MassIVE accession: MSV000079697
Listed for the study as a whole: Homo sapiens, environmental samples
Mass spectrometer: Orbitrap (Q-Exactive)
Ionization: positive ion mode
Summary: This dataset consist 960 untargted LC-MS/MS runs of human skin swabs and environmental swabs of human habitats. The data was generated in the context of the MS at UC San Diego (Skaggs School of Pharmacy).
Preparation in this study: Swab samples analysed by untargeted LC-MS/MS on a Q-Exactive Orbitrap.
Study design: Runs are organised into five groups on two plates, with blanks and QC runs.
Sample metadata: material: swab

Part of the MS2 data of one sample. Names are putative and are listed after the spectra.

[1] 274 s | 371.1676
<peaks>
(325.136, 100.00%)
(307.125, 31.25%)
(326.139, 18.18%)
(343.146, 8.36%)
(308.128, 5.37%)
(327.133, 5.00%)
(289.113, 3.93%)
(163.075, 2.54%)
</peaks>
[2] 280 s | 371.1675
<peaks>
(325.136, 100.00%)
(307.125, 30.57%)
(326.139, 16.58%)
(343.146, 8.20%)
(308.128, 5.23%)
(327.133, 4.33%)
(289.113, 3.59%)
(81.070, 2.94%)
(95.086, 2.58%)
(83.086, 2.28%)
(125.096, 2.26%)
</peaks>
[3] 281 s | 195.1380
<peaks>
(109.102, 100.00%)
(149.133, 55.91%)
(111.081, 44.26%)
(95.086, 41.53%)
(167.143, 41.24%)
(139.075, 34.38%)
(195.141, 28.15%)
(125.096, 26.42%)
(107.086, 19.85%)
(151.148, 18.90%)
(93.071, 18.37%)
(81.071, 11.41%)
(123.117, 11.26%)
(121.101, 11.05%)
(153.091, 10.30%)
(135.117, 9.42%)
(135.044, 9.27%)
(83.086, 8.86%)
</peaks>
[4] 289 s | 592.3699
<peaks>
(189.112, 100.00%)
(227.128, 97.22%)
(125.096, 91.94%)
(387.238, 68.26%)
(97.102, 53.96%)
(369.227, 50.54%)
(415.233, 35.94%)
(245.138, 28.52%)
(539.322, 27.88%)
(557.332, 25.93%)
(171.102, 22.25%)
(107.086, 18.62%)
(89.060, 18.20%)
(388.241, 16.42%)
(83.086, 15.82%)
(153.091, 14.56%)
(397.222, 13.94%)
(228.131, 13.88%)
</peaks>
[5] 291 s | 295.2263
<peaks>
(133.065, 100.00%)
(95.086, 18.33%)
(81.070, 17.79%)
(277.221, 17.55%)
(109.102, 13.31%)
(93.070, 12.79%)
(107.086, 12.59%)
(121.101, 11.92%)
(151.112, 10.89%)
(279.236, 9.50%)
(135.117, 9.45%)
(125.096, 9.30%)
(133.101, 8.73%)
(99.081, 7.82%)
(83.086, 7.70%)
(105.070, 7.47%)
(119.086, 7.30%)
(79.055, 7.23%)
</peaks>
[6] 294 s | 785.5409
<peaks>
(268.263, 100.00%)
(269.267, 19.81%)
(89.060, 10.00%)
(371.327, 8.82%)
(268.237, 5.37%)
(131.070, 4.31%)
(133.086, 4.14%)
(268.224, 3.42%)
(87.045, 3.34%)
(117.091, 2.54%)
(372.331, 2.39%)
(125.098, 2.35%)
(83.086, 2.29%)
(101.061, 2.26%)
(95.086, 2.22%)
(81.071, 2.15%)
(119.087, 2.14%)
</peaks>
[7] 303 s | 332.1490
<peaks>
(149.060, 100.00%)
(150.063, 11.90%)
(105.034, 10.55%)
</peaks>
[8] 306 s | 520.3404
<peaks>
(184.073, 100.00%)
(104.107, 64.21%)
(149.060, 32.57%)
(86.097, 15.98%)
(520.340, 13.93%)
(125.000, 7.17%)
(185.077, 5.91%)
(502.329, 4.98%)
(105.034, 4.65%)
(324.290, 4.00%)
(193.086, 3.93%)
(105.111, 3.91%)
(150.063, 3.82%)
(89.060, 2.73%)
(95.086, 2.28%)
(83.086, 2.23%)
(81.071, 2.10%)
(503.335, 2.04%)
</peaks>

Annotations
1 (371.1676): No confident match or formula.
2 (371.1675): Unassigned.
3 (195.1380): Ion C12H19O2+, likely [M+H]+ of C12H18O2; structure open. Confidence 0.88.
Assigned peaks: 81.071: C6H9+ | 83.086: C6H11+ | 95.086: C7H11+ | 107.086: C8H11+ (loss of C4H8O2) | 109.102: C8H13+ (loss of C4H6O2) | 111.081: C7H11O+ (loss of C5H8O) | 121.101: C9H13+ (loss of C3H6O2) | 123.117: C9H15+ (loss of C3H4O2) | 125.096: C8H13O+ (loss of C4H6O) | 135.117: C10H15+ (loss of C2H4O2) | 139.075: C8H11O2+ (loss of C4H8) | 149.133: C11H17+ (loss of CH2O2) | 151.148: C11H19+ (loss of CO2) | 153.091: C9H13O2+ (loss of C3H6) | 167.143: C11H19O+ (loss of CO)
4 (592.3699): Ion C29H54NO11+, likely [M+NH4]+ of C29H50O11; structure open.
Assigned peaks: 83.086: C6H11+ | 89.060: C4H9O2+ | 97.102: C7H13+ | 107.086: C8H11+ | 125.096: C8H13O+ | 153.091: C9H13O2+ | 171.102: C9H15O3+ | 189.112: C9H17O4+ | 227.128: C12H19O4+ | 245.138: C12H21O5+ | 369.227: C20H33O6+ | 387.238: C20H35O7+ | 415.233: C21H35O8+ | 539.322: C29H47O9+ (loss of 2 H2O + NH3) | 557.332: C29H49O10+ (loss of H2O + NH3)
5 (295.2263): Ion C18H31O3+, likely [M+H]+ of C18H30O3; structure open. Confidence 0.92.
Assigned peaks: 79.055: C6H7+ | 81.070: C6H9+ | 83.086: C6H11+ | 93.070: C7H9+ | 95.086: C7H11+ | 99.081: C6H11O+ | 105.070: C8H9+ | 107.086: C8H11+ | 109.102: C8H13+ | 119.086: C9H11+ | 121.101: C9H13+ | 125.096: C8H13O+ | 133.065: C9H9O+ | 135.117: C10H15+ | 151.112: C10H15O+
6 (785.5409): No confident match or formula.
7 (332.1490): Diethylene glycol dibenzoate, O=C(OCCOCCOC(=O)c1ccccc1)c1ccccc1; C18H18O5, [M+NH4]+. No standard was run. Class: Benzene and substituted derivatives. Confidence 0.97.
Assigned peaks: 105.034: C7H5O+ benzoyl | 149.060: C9H9O2+
Ranked candidates for C18H18O5 [M+NH4]+: 0.97 Diethylene glycol dibenzoate, O=C(OCCOCCOC(=O)c1ccccc1)c1ccccc1 | 0.03 none of these
8 (520.3404): Level 3: LPC 18:2 | C26H50NO7P | [M+H]+. Double-bond position and branching are not determined.
Assigned peaks: 86.097: C5H12N+ | 104.107: C5H14NO+ | 105.034: C7H5O+ | 125.000: C2H6O4P+ | 149.060: C9H9O2+ | 184.073: C5H15NO4P+ | 324.290: C20H38NO2+ | 502.329: C26H49NO6P+ (loss of H2O) | 520.340: precursor
